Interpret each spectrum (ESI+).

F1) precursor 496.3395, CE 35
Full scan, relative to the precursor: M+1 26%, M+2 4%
60.0806/5.8 [C3H10N+] | 86.0961/20.2 [C5H12N+] | 87.0995/4.0 | 104.1067/82.0 [C5H14NO+] | 105.1101/19.3 | 124.9996/10.2 [C2H6O4P+] | 184.0732/100.0 [C5H15NO4P+] | 185.0767/22.7
-> Fragments are those of a lysophosphatidylcholine. Mass fits LPC 16:0, C24H50NO7P, as [M+H]+. Observed at 5.5 min.

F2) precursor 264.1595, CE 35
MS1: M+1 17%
70.0648/7.1 [C4H8N+] | 86.0598/2.0 | 88.0754/53.5 [C4H10NO+] | 109.0644/8.1 [C7H9O+] | 121.0644/26.3 [C8H9O+] | 128.1066/27.1 [C7H14NO+] | 149.0958/100.0 [C10H13O+] | 177.0906/3.8 | 264.1591/14.1 [C15H22NO3+ (precursor)]
-> Ion formula C15H22NO3+; adduct and structure open. Class: Organooxygen compounds. (p = 1.00). Observed at 5.5 min.

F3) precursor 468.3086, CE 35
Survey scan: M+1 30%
60.0805/5.4 [C3H10N+] | 86.0962/21.6 [C5H12N+] | 87.0995/5.6 | 104.1067/71.7 [C5H14NO+] | 105.1100/19.3 | 124.9995/11.3 [C2H6O4P+] | 184.0732/100.0 [C5H15NO4P+] | 185.0766/28.0
-> [M+H]+ of LPC 14:0, C22H46NO7P (rule-based lipid annotation). Observed at 5.5 min.

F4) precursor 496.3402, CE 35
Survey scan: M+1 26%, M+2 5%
60.0807/5.2 [C3H10N+] | 86.0963/19.6 [C5H12N+] | 104.1068/80.0 [C5H14NO+] | 124.9996/9.1 [C2H6O4P+] | 184.0732/100.0 [C5H15NO4P+] | 313.2735/2.1 | 496.3388/12.2 [C24H51NO7P+ (precursor)]
-> lysophosphatidylcholine; LPC 16:0; C24H50NO7P; [M+H]+. Observed at 5.5 min.

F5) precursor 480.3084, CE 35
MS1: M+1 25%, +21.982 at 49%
60.0806/5.9 [C3H10N+] | 62.0598/37.5 [C2H8NO+] | 71.0853/11.4 [C5H11+] | 81.0697/8.6 [C6H9+] | 83.0853/4.9 [C6H11+] | 85.1010/8.9 [C6H13+] | 86.0962/16.7 [C5H12N+] | 95.0853/11.2 [C7H11+] | 98.9839/9.9 [H4O4P+] | 104.1068/91.5 [C5H14NO+] | 109.1008/5.5 [C8H13+] | 124.9998/8.7 [C2H6O4P+] | 155.0103/12.1 [C3H8O5P+] | 184.0733/70.2 [C5H15NO4P+] | 310.3110/15.5 | 339.2898/4.7 | 341.3052/100.0 | 464.3146/5.3
-> LPC 15:1, C23H46NO7P, [M+H]+; lysophosphatidylcholine by its class-specific fragments. Observed at 5.5 min.

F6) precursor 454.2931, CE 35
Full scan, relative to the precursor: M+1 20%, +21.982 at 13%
57.0332/5.6 [C3H5O+] | 57.0696/20.2 [C4H9+] | 59.0601/3.2 | 62.0597/3.5 | 67.0539/3.4 | 69.0695/4.1 [C5H9+] | 71.0852/12.5 [C5H11+] | 81.0695/6.2 [C6H9+] | 83.0852/6.2 [C6H11+] | 85.1008/9.2 [C6H13+] | 86.0961/4.0 [C5H12N+] | 95.0852/11.5 [C7H11+] | 97.1008/4.2 [C7H13+] | 104.1066/22.8 [C5H14NO+] | 109.1008/5.9 [C8H13+] | 184.0729/7.8 [C5H15NO4P+] | 282.2786/4.8 [C18H36NO+] | 313.2735/100.0 [C19H37O3+]
-> Ion formula C21H45NO7P+; adduct and structure open. Class: Glycerophospholipids. (p = 1.00). Observed at 5.5 min.

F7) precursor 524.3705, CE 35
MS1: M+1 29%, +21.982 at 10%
60.0805/6.7 [C3H10N+] | 86.0961/23.6 [C5H12N+] | 87.0994/5.5 | 104.1067/85.6 [C5H14NO+] | 105.1100/28.7 | 106.1108/3.5 | 124.9995/10.1 [C2H6O4P+] | 184.0732/100.0 [C5H15NO4P+] | 185.0766/40.3 | 186.0776/26.6 | 508.3663/3.0
-> [M+H]+ of LPC 18:0, C26H54NO7P (rule-based lipid annotation). The spectrum gives chain length, not branching or attachment site. Observed at 5.4 min.

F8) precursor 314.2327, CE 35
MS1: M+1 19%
60.0805/7.8 [C3H10N+] | 69.0696/2.6 | 85.0281/100.0 [C4H5O2+] | 144.1014/2.8 | 314.2319/7.5 [C17H32NO4+ (precursor)]
-> CAR 10:1, C17H31NO4, [M+H]+; acylcarnitine by its class-specific fragments. Observed at 5.4 min.

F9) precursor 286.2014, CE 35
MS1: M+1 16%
55.0540/3.4 | 60.0805/7.1 [C3H10N+] | 85.0281/100.0 [C4H5O2+] | 97.1008/2.3 | 286.2007/5.5 [C15H28NO4+ (precursor)]
-> Ion formula C15H28NO4+; adduct and structure open. Class: Fatty Acyls. (p = 1.00). Observed at 5.5 min.

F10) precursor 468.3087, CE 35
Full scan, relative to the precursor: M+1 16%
60.0807/2.6 | 86.0963/13.2 [C5H12N+] | 104.1068/20.2 [C5H14NO+] | 124.9997/7.5 [C2H6O4P+] | 184.0732/100.0 [C5H15NO4P+] | 468.3077/3.9 [C22H47NO7P+ (precursor)]
-> Lipid: LPC 14:0 (C22H46NO7P, [M+H]+). Observed at 5.4 min.

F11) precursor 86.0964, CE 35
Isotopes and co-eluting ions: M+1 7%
41.0384/11.0 [C3H5+ (C2H7N lost)] | 42.0337/1.1 [C2H4N+ (C3H8 lost)] | 44.0493/2.6 [C2H6N+ (C3H6 lost)] | 56.0492/4.3 [C3H6N+ (C2H6 lost)] | 58.0648/3.8 [C3H8N+ (C2H4 lost)] | 63.9995/0.9 | 68.0492/1.3 | 69.0696/6.7 [C5H9+ (NH3 lost)] | 71.0726/5.9 | 86.0961/100.0 [C5H12N+ (precursor)]
-> Ion formula C5H12N+; adduct and structure open. Possibly formed in the source. (p = 1.00). Observed at 5.6 min.

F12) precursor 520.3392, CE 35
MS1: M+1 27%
60.0806/4.7 [C3H10N+] | 86.0963/18.9 [C5H12N+] | 104.1068/71.3 [C5H14NO+] | 124.9997/7.9 [C2H6O4P+] | 184.0732/100.0 [C5H15NO4P+] | 520.3391/10.8 [C26H51NO7P+ (precursor)]
-> lysophosphatidylcholine; LPC 18:2; C26H50NO7P; [M+H]+. Observed at 5.5 min.

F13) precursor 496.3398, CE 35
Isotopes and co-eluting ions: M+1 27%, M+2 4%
60.0806/4.7 [C3H10N+] | 60.9980/2.5 | 68.0231/2.2 | 86.0961/18.9 [C5H12N+] | 87.0994/5.0 | 104.1067/50.3 [C5H14NO+] | 105.1101/16.0 | 106.1110/3.1 | 120.9669/2.3 | 124.9995/10.0 [C2H6O4P+] | 127.0034/2.9 | 184.0732/100.0 [C5H15NO4P+] | 185.0766/40.7 | 186.0777/31.9 | 303.0420/2.4
-> Fragments are those of a lysophosphatidylcholine. Mass fits LPC 16:0, C24H50NO7P, as [M+H]+. Observed at 5.4 min.

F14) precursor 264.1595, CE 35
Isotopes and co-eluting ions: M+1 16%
70.0648/6.5 [C4H8N+] | 86.0597/2.1 | 88.0754/48.6 [C4H10NO+] | 91.0539/2.2 | 109.0644/6.6 [C7H9O+] | 114.0909/2.0 | 121.0644/24.1 [C8H9O+] | 128.1066/26.9 [C7H14NO+] | 149.0958/100.0 [C10H13O+] | 177.0906/3.0 | 264.1591/14.1 [C15H22NO3+ (precursor)]
-> Ion formula C15H22NO3+; adduct and structure open. Class: Organooxygen compounds. (p = 1.00). Observed at 5.4 min.

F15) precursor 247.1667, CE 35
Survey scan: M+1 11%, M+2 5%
60.0805/7.6 [C3H10N+] | 83.0601/2.8 | 107.0600/3.2 | 118.0648/3.1 | 124.0865/100.0 [C6H10N3+] | 146.0597/5.9 | 148.0865/2.9 | 188.0703/2.8
-> Ion formula C12H19N6+; adduct and structure open. (p = 0.99). Observed at 5.6 min.

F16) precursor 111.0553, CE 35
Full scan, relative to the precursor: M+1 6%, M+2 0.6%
54.0336/2.6 | 55.0414/2.9 | 56.0492/7.1 [C3H6N+ (C2HNO lost)] | 81.0444/15.5 [C4H5N2+ (CH2O lost)] | 82.0522/100.0 | 83.0600/55.0 [C4H7N2+ (CO lost)] | 111.0548/50.9 [C5H7N2O+ (precursor)]
-> Ion formula C5H7N2O+; adduct and structure open. Class: Azoles. Possibly formed in the source. (p = 1.00). Observed at 5.5 min.

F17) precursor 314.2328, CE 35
60.0805/6.9 [C3H10N+] | 69.0696/3.4 | 85.0281/100.0 [C4H5O2+] | 135.1161/2.1 | 255.1587/2.1 | 314.2319/8.4 [C17H32NO4+ (precursor)]
-> [M+H]+ of CAR 10:1, C17H31NO4 (rule-based lipid annotation). Observed at 5.5 min.

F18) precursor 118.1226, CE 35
58.0649/15.6 [C3H8N+ (C3H8O lost)] | 59.0727/5.2 | 72.0805/4.6 [C4H10N+ (C2H6O lost)] | 74.0597/2.7 | 86.0961/100.0 [C5H12N+ (CH4O lost)] | 100.1118/3.3 | 101.1195/2.2 | 118.1222/13.0 [C6H16NO+ (precursor)]
-> Ion formula C6H16NO+; adduct and structure open. (p = 1.00). Observed at 5.6 min.

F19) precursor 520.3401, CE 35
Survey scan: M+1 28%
60.0807/4.6 [C3H10N+] | 86.0963/19.7 [C5H12N+] | 104.1068/75.1 [C5H14NO+] | 124.9997/8.4 [C2H6O4P+] | 184.0733/100.0 [C5H15NO4P+] | 520.3392/12.4 [C26H51NO7P+ (precursor)]
-> Level 3: LPC 18:2 | C26H50NO7P | [M+H]+. Observed at 5.4 min.

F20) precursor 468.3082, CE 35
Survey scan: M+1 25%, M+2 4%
86.0961/17.6 [C5H12N+] | 104.1066/84.2 [C5H14NO+] | 105.1100/26.0 | 120.0784/12.9 | 184.0730/100.0 [C5H15NO4P+] | 185.0763/36.4 | 186.0778/27.4 | 194.1992/13.6 | 221.2288/12.3 | 241.1109/12.0 | 303.1458/14.3 | 425.6979/17.4
-> LPC 14:0, C22H46NO7P, [M+H]+; lysophosphatidylcholine by its class-specific fragments. Observed at 5.5 min.

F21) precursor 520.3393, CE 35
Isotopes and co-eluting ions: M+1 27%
60.0805/5.7 [C3H10N+] | 86.0961/20.9 [C5H12N+] | 87.0995/4.0 | 104.1067/77.3 [C5H14NO+] | 105.1100/16.3 | 124.9995/11.3 [C2H6O4P+] | 184.0732/100.0 [C5H15NO4P+] | 185.0766/21.9
-> [M+H]+ of LPC 18:2, C26H50NO7P (rule-based lipid annotation). Observed at 5.5 min.

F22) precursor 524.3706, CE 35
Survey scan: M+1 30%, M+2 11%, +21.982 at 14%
60.0806/4.6 [C3H10N+] | 86.0962/18.6 [C5H12N+] | 104.1068/70.8 [C5H14NO+] | 124.9996/8.3 [C2H6O4P+] | 184.0732/100.0 [C5H15NO4P+] | 524.3701/11.6 [C26H55NO7P+ (precursor)]
-> [M+H]+ of LPC 18:0, C26H54NO7P (rule-based lipid annotation). Observed at 5.5 min.

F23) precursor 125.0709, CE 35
41.0384/4.6 [C3H5+ (C3H4N2O lost)] | 42.0336/14.2 [C2H4N+ (C4H5NO lost)] | 54.0336/3.4 | 55.0414/2.1 | 56.0493/3.7 | 57.0696/17.7 [C4H9+ (C2N2O lost)] | 68.0492/9.6 [C4H6N+ (C2H3NO lost)] | 69.0444/36.8 [C3H5N2+ (C3H4O lost)] | 70.0648/4.2 [C4H8N+ (C2HNO lost)] | 81.0443/8.6 [C4H5N2+ (C2H4O lost)] | 84.0442/2.9 | 95.0600/45.3 [C5H7N2+ (CH2O lost)] | 96.0678/100.0 | 97.0756/71.6 [C5H9N2+ (CO lost)] | 108.0803/3.2 | 109.0756/16.8 | 110.0834/20.3 | 125.0705/47.1 [C6H9N2O+ (precursor)]
-> Ion C6H9N2O+, likely [M+H]+ of C6H8N2O; structure open. Class: Azoles. (p = 0.93). Observed at 5.5 min.
Candidates for C6H8N2O [M+H]+, with the chance of each: 0.33 2-(3-methylimidazol-4-yl)acetaldehyde, Cn1cncc1CC=O; 0.19 Cn1cnc(CC=O)c1; 0.03 4-methylpyrazine-1-carbaldehyde, CN1C=CN(C=O)C=C1; 0.45 other

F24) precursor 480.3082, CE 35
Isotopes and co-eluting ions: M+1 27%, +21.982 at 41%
60.0805/4.1 [C3H10N+] | 67.0539/9.8 [C5H7+] | 69.0696/12.7 [C5H9+] | 81.0696/12.0 [C6H9+] | 83.0852/11.8 [C6H11+] | 86.0961/12.9 [C5H12N+] | 93.0694/6.5 [C7H9+] | 95.0852/14.3 [C7H11+] | 97.1009/11.3 [C7H13+] | 104.1066/46.9 [C5H14NO+] | 109.1009/8.1 [C8H13+] | 121.1008/7.5 [C9H13+] | 124.9994/7.7 [C2H6O4P+] | 135.1163/5.4 [C10H15+] | 184.0730/36.5 [C5H15NO4P+] | 265.2524/4.1 [C18H33O+] | 308.2941/4.3 [C20H38NO+] | 339.2890/100.0 [C21H39O3+]
-> Ion formula C23H47NO7P+; adduct and structure open. (p = 1.00). Observed at 5.5 min.

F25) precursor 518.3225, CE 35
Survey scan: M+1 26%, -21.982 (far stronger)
60.0805/3.8 [C3H10N+] | 86.0962/20.4 [C5H12N+] | 104.1067/100.0 [C5H14NO+] | 124.9995/5.2 | 146.9815/9.5 [C2H5NaO4P+] | 184.0733/49.4 | 313.2744/4.3 | 459.2488/10.0 | 518.3234/12.8 [C24H50NNaO7P+ (precursor)]
-> C24H50NO7P, [M+Na]+: LPC 16:0 or an isomer (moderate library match). Observed at 5.5 min.

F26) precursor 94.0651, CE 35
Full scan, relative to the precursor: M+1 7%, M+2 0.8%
41.0384/1.2 [C3H5+ (C3H3N lost)] | 42.0337/2.3 [C2H4N+ (C4H4 lost)] | 51.0227/1.0 [C4H3+ (C2H5N lost)] | 52.0305/2.7 | 53.0383/5.5 [C4H5+ (C2H3N lost)] | 65.0383/1.7 [C5H5+ (CH3N lost)] | 67.0539/3.2 [C5H7+ (HCN lost)] | 78.0335/2.2 [C5H4N+ (CH4 lost)] | 79.0413/15.3 [C5H5N+•] | 80.0491/1.6 [C5H6N+ (CH2 lost)] | 94.0648/100.0 [C6H8N+ (precursor)]
-> Ion formula C6H8N+; adduct and structure open. Class: Pyridines and derivatives. (p = 0.99). Observed at 5.6 min.

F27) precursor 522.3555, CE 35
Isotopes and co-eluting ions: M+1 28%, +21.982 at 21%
60.0807/5.0 [C3H10N+] | 86.0963/20.7 [C5H12N+] | 104.1068/77.3 [C5H14NO+] | 124.9997/8.8 [C2H6O4P+] | 184.0732/100.0 [C5H15NO4P+] | 522.3544/12.5 [C26H53NO7P+ (precursor)]
-> [M+H]+ of LPC 18:1, C26H52NO7P (rule-based lipid annotation). The chain is known only by its carbons and double bonds. Observed at 5.4 min.

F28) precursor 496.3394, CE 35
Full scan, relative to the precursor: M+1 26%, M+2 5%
86.0962/30.0 [C5H12N+] | 87.9270/8.3 | 104.1066/99.1 [C5H14NO+] | 105.1100/27.8 | 124.9995/12.8 [C2H6O4P+] | 184.0730/100.0 [C5H15NO4P+] | 185.0765/38.2 | 186.0773/26.5 | 258.1278/7.9 | 292.2122/8.8 | 335.0049/7.8
-> LPC 16:0, C24H50NO7P, [M+H]+; lysophosphatidylcholine by its class-specific fragments. Branching and the place of the chain on the backbone are not determined. Observed at 5.5 min.

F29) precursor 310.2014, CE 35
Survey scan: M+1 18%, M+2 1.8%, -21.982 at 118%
55.0540/2.8 | 60.0805/4.2 [C3H10N+] | 79.0539/3.9 | 80.0573/2.4 | 81.0695/3.9 | 85.0281/100.0 [C4H5O2+] | 86.0314/28.0 | 93.0695/4.7 [C7H9+] | 94.0728/3.3 | 107.0488/2.3 | 121.1008/3.9 | 122.1041/4.8 | 149.0957/2.5
-> Ion formula C17H28NO4+; adduct and structure open. Class: Fatty Acyls. (p = 0.95). Observed at 5.6 min.

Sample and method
Organism: Homo sapiens
MS platform: Thermo Orbitrap Fusion Lumos Tribrid
Clinical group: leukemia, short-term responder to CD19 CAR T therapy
Material: bone marrow serum
Time: day 28 after CAR T infusion
Method: HILIC positive
Treatment: CD19 CAR T cell therapy
Sample: outcome: Short term responders
Data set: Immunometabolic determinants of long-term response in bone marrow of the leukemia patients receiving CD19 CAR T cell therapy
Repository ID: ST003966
